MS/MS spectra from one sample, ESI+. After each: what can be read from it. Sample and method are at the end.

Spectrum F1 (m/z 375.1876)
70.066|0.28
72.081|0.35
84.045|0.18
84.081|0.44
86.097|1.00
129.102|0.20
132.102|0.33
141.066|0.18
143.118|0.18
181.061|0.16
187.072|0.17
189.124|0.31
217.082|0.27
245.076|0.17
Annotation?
C15H27N4O7+; most likely C15H26N4O7 as [M+H]+. No structure assigned. RT = 73 s.
Peaks:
70.066: C4H8N+
72.081: C4H10N+
84.045: C4H6NO+
84.081: C5H10N+
86.097: C5H12N+
132.102: C6H14NO2+
141.066: C6H9N2O2+
143.118: C7H15N2O+
181.061: C8H9N2O3+ (loss of C7H18N2O4)
187.072: C7H11N2O4+ (loss of C8H16N2O3)
189.124: C8H17N2O3+ (loss of C7H10N2O4)
217.082: C8H13N2O5+ (loss of C7H14N2O2)
245.076: C9H13N2O6+ (loss of C6H14N2O)

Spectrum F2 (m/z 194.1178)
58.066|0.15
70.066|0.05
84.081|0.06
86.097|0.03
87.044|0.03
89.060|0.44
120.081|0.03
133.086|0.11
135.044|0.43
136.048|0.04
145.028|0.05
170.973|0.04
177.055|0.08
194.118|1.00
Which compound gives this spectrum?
Ion formula C11H16NO2+; adduct and structure open. RT = 78 s.
Ranked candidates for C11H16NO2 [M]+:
(4-carboxyphenyl)methyl-trimethylazanium, C[N+](C)(C)Cc1ccc(C(=O)O)cc1, p=10%
other, p=90%
Peaks:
58.066: C3H8N+ (loss of C8H8O2)
70.066: C4H8N+ (loss of C7H8O2)
84.081: C5H10N+ (loss of C6H6O2)
86.097: C5H12N+ (loss of C6H4O2)
87.044: C4H7O2+ (loss of C7H9N)
135.044: C8H7O2+ (loss of C3H9N)
194.118: C11H16NO2+ (precursor)

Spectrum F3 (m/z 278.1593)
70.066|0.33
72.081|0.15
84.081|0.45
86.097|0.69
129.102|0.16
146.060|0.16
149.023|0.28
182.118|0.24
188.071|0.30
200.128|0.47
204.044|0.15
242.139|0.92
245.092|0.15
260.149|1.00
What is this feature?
C12H24NO6+; most likely C12H23NO6 as [M+H]+. No structure assigned. RT = 79 s.
Peaks:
70.066: C4H8N+
72.081: C4H10N+
84.081: C5H10N+ (loss of C7H14O6)
86.097: C5H12N+ (loss of C7H12O6)
146.060: C9H8NO+ (loss of C3H16O5)
149.023: C8H5O3+ (loss of C4H19NO3)
182.118: C10H16NO2+ (loss of C2H8O4)
200.128: C10H18NO3+ (loss of C2H6O3)
242.139: C12H20NO4+ (loss of 2 H2O)
260.149: C12H22NO5+ (loss of H2O)

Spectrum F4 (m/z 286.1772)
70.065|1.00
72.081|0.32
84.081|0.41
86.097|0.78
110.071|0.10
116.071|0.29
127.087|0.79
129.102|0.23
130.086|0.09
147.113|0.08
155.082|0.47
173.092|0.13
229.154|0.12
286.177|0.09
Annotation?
C13H24N3O4+; most likely C13H23N3O4 as [M+H]+. No structure assigned. RT = 85 s.
Ranked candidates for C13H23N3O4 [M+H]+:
Gly-Pro-Ile, CCC(C)C(NC(=O)C1CCCN1C(=O)CN)C(=O)O, p=15%
Gly-Pro-Leu, CC(C)CC(NC(=O)C1CCCN1C(=O)CN)C(=O)O, p=10%
other, p=75%
Peaks:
70.065: C4H8N+
72.081: C4H10N+
84.081: C5H10N+
86.097: C5H12N+
110.071: C5H8N3+ (loss of C8H16O4)
116.071: C5H10NO2+ (loss of C8H14N2O2)
127.087: C6H11N2O+ (loss of C7H13NO3)
147.113: C6H15N2O2+ (loss of C7H9NO2)
155.082: C7H11N2O2+ (loss of C6H13NO2)
173.092: C7H13N2O3+ (loss of C6H11NO)
229.154: C11H21N2O3+ (loss of C2H3NO)
286.177: C13H24N3O4+ (precursor)

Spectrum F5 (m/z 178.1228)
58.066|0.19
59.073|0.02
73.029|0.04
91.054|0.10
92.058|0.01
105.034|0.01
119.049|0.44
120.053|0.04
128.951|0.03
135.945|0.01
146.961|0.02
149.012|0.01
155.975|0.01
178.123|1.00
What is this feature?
Ion formula C11H16NO+; adduct and structure open. RT = 88 s.
Ranked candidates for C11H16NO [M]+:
(3-formylphenyl)methyl-trimethylazanium, C[N+](C)(C)Cc1cccc(C=O)c1, p=18%
(2-formylphenyl)methyl-trimethylazanium, C[N+](C)(C)Cc1ccccc1C=O, p=18%
trimethyl(phenacyl)azanium, C[N+](C)(C)CC(=O)c1ccccc1, p=16%
(4-formylphenyl)methyl-trimethylazanium, C[N+](C)(C)Cc1ccc(C=O)cc1, p=4%
other, p=44%
Peaks:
58.066: C3H8N+ (loss of C8H8O)
91.054: C7H7+ (loss of C4H9NO)
119.049: C8H7O+ (loss of C3H9N)
178.123: C11H16NO+ (precursor)

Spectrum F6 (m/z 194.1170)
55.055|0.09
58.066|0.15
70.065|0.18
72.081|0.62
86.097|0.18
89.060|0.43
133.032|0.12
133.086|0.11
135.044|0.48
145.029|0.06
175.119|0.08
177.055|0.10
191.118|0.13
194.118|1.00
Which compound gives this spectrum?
Ion formula C11H16NO2+; adduct and structure open. RT = 89 s.
Ranked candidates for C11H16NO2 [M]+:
(4-carboxyphenyl)methyl-trimethylazanium, C[N+](C)(C)Cc1ccc(C(=O)O)cc1, p=10%
other, p=90%
Peaks:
55.055: C4H7+ (loss of C7H9NO2)
58.066: C3H8N+ (loss of C8H8O2)
70.065: C4H8N+ (loss of C7H8O2)
72.081: C4H10N+ (loss of C7H6O2)
86.097: C5H12N+ (loss of C6H4O2)
135.044: C8H7O2+ (loss of C3H9N)
194.118: C11H16NO2+ (precursor)

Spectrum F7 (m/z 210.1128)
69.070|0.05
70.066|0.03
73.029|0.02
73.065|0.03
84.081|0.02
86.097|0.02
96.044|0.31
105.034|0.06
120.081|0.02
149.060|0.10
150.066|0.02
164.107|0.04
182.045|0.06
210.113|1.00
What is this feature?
Ion formula C11H16NO3+; adduct and structure open. RT = 93 s.
Peaks:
69.070: C5H9+ (loss of C6H7NO3)
70.066: C4H8N+ (loss of C7H8O3)
73.029: C3H5O2+ (loss of C8H11NO)
73.065: C4H9O+ (loss of C7H7NO2)
84.081: C5H10N+ (loss of C6H6O3)
86.097: C5H12N+ (loss of C6H4O3)
96.044: C5H6NO+ (loss of C6H10O2)
105.034: C7H5O+ (loss of C4H11NO2)
149.060: C9H9O2+ (loss of C2H7NO)
164.107: C10H14NO+ (loss of CH2O2)
210.113: C11H16NO3+ (precursor)

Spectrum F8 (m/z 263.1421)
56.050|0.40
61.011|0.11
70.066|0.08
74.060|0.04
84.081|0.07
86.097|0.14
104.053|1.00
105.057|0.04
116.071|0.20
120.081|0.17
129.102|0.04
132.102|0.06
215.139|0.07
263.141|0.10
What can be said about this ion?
Ion formula C11H23N2O3S+; adduct and structure open. Likely class: Carboxylic acids and derivatives. RT = 99 s.
Peaks:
56.050: C3H6N+
61.011: C2H5S+
70.066: C4H8N+ (loss of C7H15NO3S)
74.060: C3H8NO+ (loss of C8H15NO2S)
84.081: C5H10N+ (loss of C6H13NO3S)
86.097: C5H12N+ (loss of C6H11NO3S)
104.053: C4H10NS+ (loss of C7H13NO3)
116.071: C5H10NO2+ (loss of C6H13NOS)
132.102: C6H14NO2+ (loss of C5H9NOS)
215.139: C10H19N2O3+ (loss of CH4S)
263.141: C11H23N2O3S+ (precursor)

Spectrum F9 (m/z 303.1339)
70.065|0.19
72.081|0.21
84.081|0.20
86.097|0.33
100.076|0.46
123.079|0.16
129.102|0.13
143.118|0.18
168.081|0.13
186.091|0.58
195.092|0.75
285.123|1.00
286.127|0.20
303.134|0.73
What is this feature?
Best ion formula, uncertain: C16H19N2O4+. RT = 106 s.
Peaks:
70.065: C4H8N+
72.081: C4H10N+
84.081: C5H10N+
86.097: C5H12N+
100.076: C5H10NO+
168.081: C12H10N+ (loss of C4H9NO4)
186.091: C12H12NO+ (loss of C4H7NO3)
195.092: C13H11N2+ (loss of C3H8O4)
285.123: C16H17N2O3+ (loss of H2O)
303.134: C16H19N2O4+ (precursor)

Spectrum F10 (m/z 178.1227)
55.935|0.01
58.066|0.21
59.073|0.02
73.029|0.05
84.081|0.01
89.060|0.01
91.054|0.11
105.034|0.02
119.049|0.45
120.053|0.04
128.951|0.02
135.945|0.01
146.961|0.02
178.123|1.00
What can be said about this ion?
Ion formula C11H16NO+; adduct and structure open. RT = 112 s.
Ranked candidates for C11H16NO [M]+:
(3-formylphenyl)methyl-trimethylazanium, C[N+](C)(C)Cc1cccc(C=O)c1, p=34%
(2-formylphenyl)methyl-trimethylazanium, C[N+](C)(C)Cc1ccccc1C=O, p=27%
trimethyl(phenacyl)azanium, C[N+](C)(C)CC(=O)c1ccccc1, p=16%
(4-formylphenyl)methyl-trimethylazanium, C[N+](C)(C)Cc1ccc(C=O)cc1, p=4%
other, p=19%
Peaks:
58.066: C3H8N+ (loss of C8H8O)
91.054: C7H7+ (loss of C4H9NO)
119.049: C8H7O+ (loss of C3H9N)
178.123: C11H16NO+ (precursor)

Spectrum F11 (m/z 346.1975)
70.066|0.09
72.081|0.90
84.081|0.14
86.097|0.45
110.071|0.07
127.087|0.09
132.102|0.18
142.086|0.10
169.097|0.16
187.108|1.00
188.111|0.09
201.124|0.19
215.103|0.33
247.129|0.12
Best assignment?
C15H28N3O6+; most likely C15H27N3O6 as [M+H]+. No structure assigned. RT = 114 s.
Ranked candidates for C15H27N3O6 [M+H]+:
Val-Asp-Ile, CCC(C)C(NC(=O)C(CC(=O)O)NC(=O)C(N)C(C)C)C(=O)O, p=9%
Val-Asp-Leu, CC(C)CC(NC(=O)C(CC(=O)O)NC(=O)C(N)C(C)C)C(=O)O, p=7%
other, p=84%
Peaks:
70.066: C4H8N+
72.081: C4H10N+
84.081: C5H10N+
86.097: C5H12N+
110.071: C5H8N3+
127.087: C6H11N2O+
132.102: C6H14NO2+
142.086: C7H12NO2+
169.097: C8H13N2O2+ (loss of C7H15NO4)
187.108: C8H15N2O3+ (loss of C7H13NO3)
201.124: C9H17N2O3+ (loss of C6H11NO3)
215.103: C9H15N2O4+ (loss of C6H13NO2)
247.129: C10H19N2O5+ (loss of C5H9NO)

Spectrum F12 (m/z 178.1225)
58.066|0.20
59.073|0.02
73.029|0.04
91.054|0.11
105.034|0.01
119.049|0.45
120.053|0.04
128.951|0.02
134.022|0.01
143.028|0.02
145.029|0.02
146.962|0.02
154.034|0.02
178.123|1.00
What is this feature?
Ion formula C11H16NO+; adduct and structure open. RT = 122 s.
Ranked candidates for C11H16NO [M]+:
(3-formylphenyl)methyl-trimethylazanium, C[N+](C)(C)Cc1cccc(C=O)c1, p=34%
(2-formylphenyl)methyl-trimethylazanium, C[N+](C)(C)Cc1ccccc1C=O, p=27%
trimethyl(phenacyl)azanium, C[N+](C)(C)CC(=O)c1ccccc1, p=16%
(4-formylphenyl)methyl-trimethylazanium, C[N+](C)(C)Cc1ccc(C=O)cc1, p=4%
other, p=19%
Peaks:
58.066: C3H8N+ (loss of C8H8O)
91.054: C7H7+ (loss of C4H9NO)
119.049: C8H7O+ (loss of C3H9N)
178.123: C11H16NO+ (precursor)

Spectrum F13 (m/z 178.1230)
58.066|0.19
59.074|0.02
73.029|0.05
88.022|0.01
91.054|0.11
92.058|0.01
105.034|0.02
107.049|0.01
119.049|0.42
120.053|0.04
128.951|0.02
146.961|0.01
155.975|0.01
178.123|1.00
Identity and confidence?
Ion formula C11H16NO+; adduct and structure open. Likely class: Benzene and substituted derivatives. RT = 132 s.
Ranked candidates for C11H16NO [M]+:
(3-formylphenyl)methyl-trimethylazanium, C[N+](C)(C)Cc1cccc(C=O)c1, p=34%
(2-formylphenyl)methyl-trimethylazanium, C[N+](C)(C)Cc1ccccc1C=O, p=27%
trimethyl(phenacyl)azanium, C[N+](C)(C)CC(=O)c1ccccc1, p=16%
(4-formylphenyl)methyl-trimethylazanium, C[N+](C)(C)Cc1ccc(C=O)cc1, p=4%
other, p=19%
Peaks:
58.066: C3H8N+ (loss of C8H8O)
91.054: C7H7+ (loss of C4H9NO)
105.034: C7H5O+ (loss of C4H11N)
119.049: C8H7O+ (loss of C3H9N)
178.123: C11H16NO+ (precursor)

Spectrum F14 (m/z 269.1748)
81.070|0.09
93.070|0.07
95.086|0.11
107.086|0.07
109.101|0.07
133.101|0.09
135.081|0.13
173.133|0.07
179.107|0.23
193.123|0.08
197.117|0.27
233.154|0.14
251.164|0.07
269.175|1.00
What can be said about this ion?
Level 4: C15H24O4 | [M+H]+. RT = 136 s.
Peaks:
81.070: C6H9+ (loss of C9H16O4)
93.070: C7H9+ (loss of C8H16O4)
95.086: C7H11+ (loss of C8H14O4)
107.086: C8H11+ (loss of C7H14O4)
109.101: C8H13+ (loss of C7H12O4)
133.101: C10H13+ (loss of C5H12O4)
135.081: C9H11O+ (loss of C6H14O3)
173.133: C13H17+ (loss of C2H8O4)
179.107: C11H15O2+ (loss of C4H10O2)
193.123: C12H17O2+ (loss of C3H8O2)
197.117: C11H17O3+ (loss of C4H8O)
233.154: C15H21O2+ (loss of 2 H2O)
251.164: C15H23O3+ (loss of H2O)
269.175: C15H25O4+ (precursor)

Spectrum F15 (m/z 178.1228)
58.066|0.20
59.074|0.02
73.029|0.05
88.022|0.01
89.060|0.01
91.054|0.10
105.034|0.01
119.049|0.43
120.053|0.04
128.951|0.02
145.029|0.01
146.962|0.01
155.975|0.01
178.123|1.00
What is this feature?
Ion formula C11H16NO+; adduct and structure open. Likely class: Benzene and substituted derivatives. RT = 143 s.
Ranked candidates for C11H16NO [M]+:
(3-formylphenyl)methyl-trimethylazanium, C[N+](C)(C)Cc1cccc(C=O)c1, p=34%
(2-formylphenyl)methyl-trimethylazanium, C[N+](C)(C)Cc1ccccc1C=O, p=27%
trimethyl(phenacyl)azanium, C[N+](C)(C)CC(=O)c1ccccc1, p=16%
(4-formylphenyl)methyl-trimethylazanium, C[N+](C)(C)Cc1ccc(C=O)cc1, p=4%
other, p=19%
Peaks:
58.066: C3H8N+ (loss of C8H8O)
91.054: C7H7+ (loss of C4H9NO)
119.049: C8H7O+ (loss of C3H9N)
178.123: C11H16NO+ (precursor)

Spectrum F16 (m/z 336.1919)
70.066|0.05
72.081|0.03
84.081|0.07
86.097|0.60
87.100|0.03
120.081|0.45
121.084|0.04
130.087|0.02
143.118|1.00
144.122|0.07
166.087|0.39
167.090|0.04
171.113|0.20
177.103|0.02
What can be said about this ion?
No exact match. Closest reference: H-Leu-Phe-OH, CC(C)CC(N)C(=O)NC(Cc1ccccc1)C(=O)O ([M+H]+ 279.1703), shifted by +57.0215 (+C2H3NO). 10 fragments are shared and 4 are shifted. Ion C17H26N3O4+, neutral C17H25N3O4. The formula is firmer than the structure. RT = 153 s.
Peaks:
70.066: C4H8N+
72.081: C4H10N+
84.081: C5H10N+
86.097: C5H12N+
143.118: C7H15N2O+ (loss of C10H11NO3)
166.087: C9H12NO2+ (loss of C8H14N2O2)
177.103: C10H13N2O+ (loss of C7H13NO3)

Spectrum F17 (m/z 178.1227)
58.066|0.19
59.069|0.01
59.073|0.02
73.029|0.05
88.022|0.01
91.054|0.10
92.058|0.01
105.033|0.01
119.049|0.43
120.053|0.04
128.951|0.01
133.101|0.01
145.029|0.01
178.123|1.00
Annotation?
Ion formula C11H16NO+; adduct and structure open. Likely class: Benzene and substituted derivatives. RT = 154 s.
Ranked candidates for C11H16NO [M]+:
(3-formylphenyl)methyl-trimethylazanium, C[N+](C)(C)Cc1cccc(C=O)c1, p=34%
(2-formylphenyl)methyl-trimethylazanium, C[N+](C)(C)Cc1ccccc1C=O, p=27%
trimethyl(phenacyl)azanium, C[N+](C)(C)CC(=O)c1ccccc1, p=16%
(4-formylphenyl)methyl-trimethylazanium, C[N+](C)(C)Cc1ccc(C=O)cc1, p=4%
other, p=19%
Peaks:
58.066: C3H8N+ (loss of C8H8O)
91.054: C7H7+ (loss of C4H9NO)
119.049: C8H7O+ (loss of C3H9N)
178.123: C11H16NO+ (precursor)

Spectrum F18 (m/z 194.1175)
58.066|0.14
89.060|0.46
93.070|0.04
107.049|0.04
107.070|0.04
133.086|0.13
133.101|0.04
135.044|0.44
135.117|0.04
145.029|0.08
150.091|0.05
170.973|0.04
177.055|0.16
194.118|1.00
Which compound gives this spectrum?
Ion formula C11H16NO2+; adduct and structure open. RT = 163 s.
Ranked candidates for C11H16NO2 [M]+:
(4-carboxyphenyl)methyl-trimethylazanium, C[N+](C)(C)Cc1ccc(C(=O)O)cc1, p=15%
other, p=85%
Peaks:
58.066: C3H8N+ (loss of C8H8O2)
93.070: C7H9+ (loss of C4H7NO2)
107.049: C7H7O+ (loss of C4H9NO)
133.101: C10H13+ (loss of CH3NO2)
135.044: C8H7O2+ (loss of C3H9N)
135.117: C10H15+ (loss of CHNO2)
150.091: C9H12NO+ (loss of C2H4O)
194.118: C11H16NO2+ (precursor)

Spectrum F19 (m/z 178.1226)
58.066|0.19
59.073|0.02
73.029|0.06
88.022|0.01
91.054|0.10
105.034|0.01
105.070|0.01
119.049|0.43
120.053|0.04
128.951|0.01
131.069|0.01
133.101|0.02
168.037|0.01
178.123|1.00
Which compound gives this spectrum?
Ion formula C11H16NO+; adduct and structure open. RT = 164 s.
Ranked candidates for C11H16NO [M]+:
(3-formylphenyl)methyl-trimethylazanium, C[N+](C)(C)Cc1cccc(C=O)c1, p=34%
(2-formylphenyl)methyl-trimethylazanium, C[N+](C)(C)Cc1ccccc1C=O, p=27%
trimethyl(phenacyl)azanium, C[N+](C)(C)CC(=O)c1ccccc1, p=16%
(4-formylphenyl)methyl-trimethylazanium, C[N+](C)(C)Cc1ccc(C=O)cc1, p=4%
other, p=19%
Peaks:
58.066: C3H8N+ (loss of C8H8O)
91.054: C7H7+ (loss of C4H9NO)
119.049: C8H7O+ (loss of C3H9N)
133.101: C10H13+ (loss of CH3NO)
178.123: C11H16NO+ (precursor)

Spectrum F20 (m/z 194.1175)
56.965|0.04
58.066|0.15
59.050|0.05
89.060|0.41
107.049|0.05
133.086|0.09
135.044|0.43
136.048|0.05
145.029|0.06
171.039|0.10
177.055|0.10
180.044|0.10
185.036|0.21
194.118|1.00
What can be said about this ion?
Ion formula C11H16NO2+; adduct and structure open. RT = 173 s.
Ranked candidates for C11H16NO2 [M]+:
(4-carboxyphenyl)methyl-trimethylazanium, C[N+](C)(C)Cc1ccc(C(=O)O)cc1, p=15%
other, p=85%
Peaks:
58.066: C3H8N+ (loss of C8H8O2)
59.050: C3H7O+ (loss of C8H9NO)
107.049: C7H7O+ (loss of C4H9NO)
135.044: C8H7O2+ (loss of C3H9N)
194.118: C11H16NO2+ (precursor)

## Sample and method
Organism or sample type: Mus musculus
Mass spectrometer: QExactive
Time: 2 weeks
Strain: DBA/2J
Material: feces
Dataset: Mouse Paroxetine administration
